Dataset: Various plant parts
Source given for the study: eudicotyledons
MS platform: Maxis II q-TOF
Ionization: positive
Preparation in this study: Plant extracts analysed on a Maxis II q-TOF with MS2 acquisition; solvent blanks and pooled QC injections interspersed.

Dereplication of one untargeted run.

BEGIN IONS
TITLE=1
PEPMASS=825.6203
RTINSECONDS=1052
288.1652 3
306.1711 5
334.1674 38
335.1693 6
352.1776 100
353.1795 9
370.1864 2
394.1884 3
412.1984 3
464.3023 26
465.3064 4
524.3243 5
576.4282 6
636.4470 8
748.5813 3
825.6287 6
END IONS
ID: Unassigned.

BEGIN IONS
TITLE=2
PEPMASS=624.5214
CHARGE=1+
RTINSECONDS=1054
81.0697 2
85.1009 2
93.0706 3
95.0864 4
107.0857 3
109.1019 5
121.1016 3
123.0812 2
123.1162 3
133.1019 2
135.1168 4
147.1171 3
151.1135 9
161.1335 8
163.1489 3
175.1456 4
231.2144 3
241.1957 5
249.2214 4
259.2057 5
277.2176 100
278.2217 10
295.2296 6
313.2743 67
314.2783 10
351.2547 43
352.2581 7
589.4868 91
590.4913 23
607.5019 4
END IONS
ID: Ion C37H70NO6+, likely [M+NH4]+ of C37H66O6; structure open. Class: Glycerolipids. (p = 0.99).
Assigned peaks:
109.1019 = C8H13+
241.1957 = C18H25+
259.2057 = C18H27O+
277.2176 = C18H29O2+
295.2296 = C18H31O3+
313.2743 = C19H37O3+
351.2547 = C21H35O4+
589.4868 = C37H65O5+ loss of H2O + NH3

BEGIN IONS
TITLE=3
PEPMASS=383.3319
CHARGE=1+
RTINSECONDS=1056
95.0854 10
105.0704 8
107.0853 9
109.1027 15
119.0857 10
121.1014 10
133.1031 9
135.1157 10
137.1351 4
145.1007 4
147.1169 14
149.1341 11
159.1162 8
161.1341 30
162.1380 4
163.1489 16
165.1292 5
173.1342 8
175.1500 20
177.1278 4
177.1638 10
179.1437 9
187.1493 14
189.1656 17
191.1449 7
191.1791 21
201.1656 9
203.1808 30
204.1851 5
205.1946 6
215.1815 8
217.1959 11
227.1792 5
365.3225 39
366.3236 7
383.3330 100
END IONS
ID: Composition C27H43O+; not identified further. May be an in-source fragment. (p = 0.99).
Assigned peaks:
95.0854 = C7H11+
105.0704 = C8H9+
107.0853 = C8H11+
119.0857 = C9H11+
145.1007 = C11H13+
165.1292 = C11H17O+
173.1342 = C13H17+
177.1278 = C12H17O+
177.1638 = C13H21+
179.1437 = C12H19O+
187.1493 = C14H19+
189.1656 = C14H21+
191.1449 = C13H19O+
191.1791 = C14H23+
201.1656 = C15H21+
203.1808 = C15H23+
205.1946 = C15H25+
215.1815 = C16H23+
217.1959 = C16H25+
227.1792 = C17H23+
365.3225 = C27H41+ loss of H2O
383.3330 = C27H43O+ precursor

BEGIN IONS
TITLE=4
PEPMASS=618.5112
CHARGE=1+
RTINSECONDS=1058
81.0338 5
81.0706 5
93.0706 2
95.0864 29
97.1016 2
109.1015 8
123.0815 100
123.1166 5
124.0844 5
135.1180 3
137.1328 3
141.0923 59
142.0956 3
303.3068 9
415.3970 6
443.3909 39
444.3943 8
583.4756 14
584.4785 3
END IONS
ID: Ion C38H68NO5+, likely [M+NH4]+ of C38H64O5; structure open. (p = 0.94).
Assigned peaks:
81.0338 = C5H5O+
81.0706 = C6H9+
95.0864 = C7H11+
109.1015 = C8H13+
123.0815 = C8H11O+
141.0923 = C8H13O2+
303.3068 = C22H39+
415.3970 = C29H51O+
443.3909 = C30H51O2+
583.4756 = C38H63O4+ loss of H2O + NH3

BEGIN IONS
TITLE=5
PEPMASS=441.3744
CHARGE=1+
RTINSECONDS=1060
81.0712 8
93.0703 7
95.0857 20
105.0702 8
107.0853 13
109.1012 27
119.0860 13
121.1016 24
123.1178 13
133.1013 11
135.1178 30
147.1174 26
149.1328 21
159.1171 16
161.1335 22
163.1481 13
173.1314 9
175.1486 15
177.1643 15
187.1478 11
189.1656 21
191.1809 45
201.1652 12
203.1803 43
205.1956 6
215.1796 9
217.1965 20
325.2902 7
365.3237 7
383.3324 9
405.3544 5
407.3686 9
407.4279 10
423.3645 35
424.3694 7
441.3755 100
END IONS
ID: Composition C30H49O2+; not identified further. (p = 1.00).
Assigned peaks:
81.0712 = C6H9+
93.0703 = C7H9+
95.0857 = C7H11+
105.0702 = C8H9+
107.0853 = C8H11+
109.1012 = C8H13+
119.0860 = C9H11+
177.1643 = C13H21+
187.1478 = C14H19+
189.1656 = C14H21+
191.1809 = C14H23+
201.1652 = C15H21+
203.1803 = C15H23+
205.1956 = C15H25+
215.1796 = C16H23+
217.1965 = C16H25+
325.2902 = C24H37+
365.3237 = C27H41+ loss of C3H8O2
383.3324 = C27H43O+ loss of C3H6O
405.3544 = C30H45+ loss of 2 H2O
423.3645 = C30H47O+ loss of H2O
441.3755 = C30H49O2+ precursor

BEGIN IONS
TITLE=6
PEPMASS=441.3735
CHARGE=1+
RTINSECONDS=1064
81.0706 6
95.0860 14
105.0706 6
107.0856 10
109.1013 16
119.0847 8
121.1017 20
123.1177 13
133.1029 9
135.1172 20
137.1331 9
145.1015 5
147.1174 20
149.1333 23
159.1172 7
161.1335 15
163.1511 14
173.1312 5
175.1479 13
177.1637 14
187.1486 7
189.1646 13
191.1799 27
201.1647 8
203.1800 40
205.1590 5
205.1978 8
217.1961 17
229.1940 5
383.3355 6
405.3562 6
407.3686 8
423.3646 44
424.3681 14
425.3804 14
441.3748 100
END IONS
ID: Composition C30H49O2+; not identified further. (p = 1.00).
Assigned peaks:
81.0706 = C6H9+
95.0860 = C7H11+
105.0706 = C8H9+
107.0856 = C8H11+
109.1013 = C8H13+
137.1331 = C10H17+
145.1015 = C11H13+
177.1637 = C13H21+
187.1486 = C14H19+
189.1646 = C14H21+
191.1799 = C14H23+
201.1647 = C15H21+
203.1800 = C15H23+
205.1590 = C14H21O+
217.1961 = C16H25+
423.3646 = C30H47O+ loss of H2O
441.3748 = C30H49O2+ precursor

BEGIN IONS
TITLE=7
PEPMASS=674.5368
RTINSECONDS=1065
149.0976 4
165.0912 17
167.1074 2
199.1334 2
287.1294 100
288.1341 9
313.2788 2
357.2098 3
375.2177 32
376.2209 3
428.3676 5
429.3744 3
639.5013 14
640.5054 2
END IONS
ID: Unknown.

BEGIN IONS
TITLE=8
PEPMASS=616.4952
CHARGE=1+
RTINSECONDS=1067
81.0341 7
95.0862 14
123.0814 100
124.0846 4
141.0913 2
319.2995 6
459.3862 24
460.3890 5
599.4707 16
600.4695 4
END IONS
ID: Ion C38H66NO5+, likely [M+NH4]+ of C38H62O5; structure open. (p = 0.94).
Assigned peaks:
81.0341 = C5H5O+
95.0862 = C7H11+
123.0814 = C8H11O+
319.2995 = C22H39O+
459.3862 = C30H51O3+
599.4707 = C38H63O5+ loss of NH3

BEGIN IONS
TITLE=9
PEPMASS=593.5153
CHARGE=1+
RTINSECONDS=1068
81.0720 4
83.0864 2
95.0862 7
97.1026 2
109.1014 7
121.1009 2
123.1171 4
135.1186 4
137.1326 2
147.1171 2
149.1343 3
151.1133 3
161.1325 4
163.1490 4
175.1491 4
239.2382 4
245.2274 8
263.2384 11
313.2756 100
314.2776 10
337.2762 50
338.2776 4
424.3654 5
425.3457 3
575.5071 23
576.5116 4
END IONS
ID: Ion C37H69O5+, likely [M+H]+ of C37H68O5; structure open. Class: Glycerolipids. (p = 0.98).
Assigned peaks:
95.0862 = C7H11+
109.1014 = C8H13+
245.2274 = C18H29+
263.2384 = C18H31O+
313.2756 = C19H37O3+
337.2762 = C21H37O3+
575.5071 = C37H67O4+ loss of H2O

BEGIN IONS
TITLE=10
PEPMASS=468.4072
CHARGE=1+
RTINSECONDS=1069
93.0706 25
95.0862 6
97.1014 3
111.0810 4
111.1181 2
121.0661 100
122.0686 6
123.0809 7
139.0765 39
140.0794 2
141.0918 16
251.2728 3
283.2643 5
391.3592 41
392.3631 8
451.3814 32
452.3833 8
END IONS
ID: Ion C28H54NO4+, likely [M+NH4]+ of C28H50O4; structure open. (p = 0.97).
Assigned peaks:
93.0706 = C7H9+
95.0862 = C7H11+
121.0661 = C8H9O+
123.0809 = C8H11O+
139.0765 = C8H11O2+
141.0918 = C8H13O2+
283.2643 = C18H35O2+
391.3592 = C26H47O2+ loss of C2H7NO2
451.3814 = C28H51O4+ loss of NH3

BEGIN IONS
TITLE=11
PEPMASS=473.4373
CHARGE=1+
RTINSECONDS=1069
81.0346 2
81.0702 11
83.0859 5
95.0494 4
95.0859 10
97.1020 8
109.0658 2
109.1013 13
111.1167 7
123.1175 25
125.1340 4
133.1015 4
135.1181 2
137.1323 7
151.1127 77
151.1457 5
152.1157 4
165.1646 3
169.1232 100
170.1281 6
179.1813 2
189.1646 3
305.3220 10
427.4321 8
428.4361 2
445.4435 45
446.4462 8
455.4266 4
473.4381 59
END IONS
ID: Best ion formula, uncertain: C32H57O2+. (p = 0.82).
Assigned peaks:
81.0702 = C6H9+
83.0859 = C6H11+
95.0494 = C6H7O+
95.0859 = C7H11+
97.1020 = C7H13+
109.1013 = C8H13+
111.1167 = C8H15+
125.1340 = C9H17+
137.1323 = C10H17+
151.1127 = C10H15O+
169.1232 = C10H17O2+
305.3220 = C22H41+
427.4321 = C31H55+ loss of CH2O2
445.4435 = C31H57O+ loss of CO
473.4381 = C32H57O2+ precursor

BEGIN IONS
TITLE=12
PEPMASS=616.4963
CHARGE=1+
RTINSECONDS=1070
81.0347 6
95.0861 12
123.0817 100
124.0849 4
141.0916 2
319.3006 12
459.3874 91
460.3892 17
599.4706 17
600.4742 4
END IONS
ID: Ion C38H66NO5+, likely [M+NH4]+ of C38H62O5; structure open. (p = 0.94).
Assigned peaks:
81.0347 = C5H5O+
95.0861 = C7H11+
123.0817 = C8H11O+
319.3006 = C22H39O+
459.3874 = C30H51O3+
599.4706 = C38H63O5+ loss of NH3
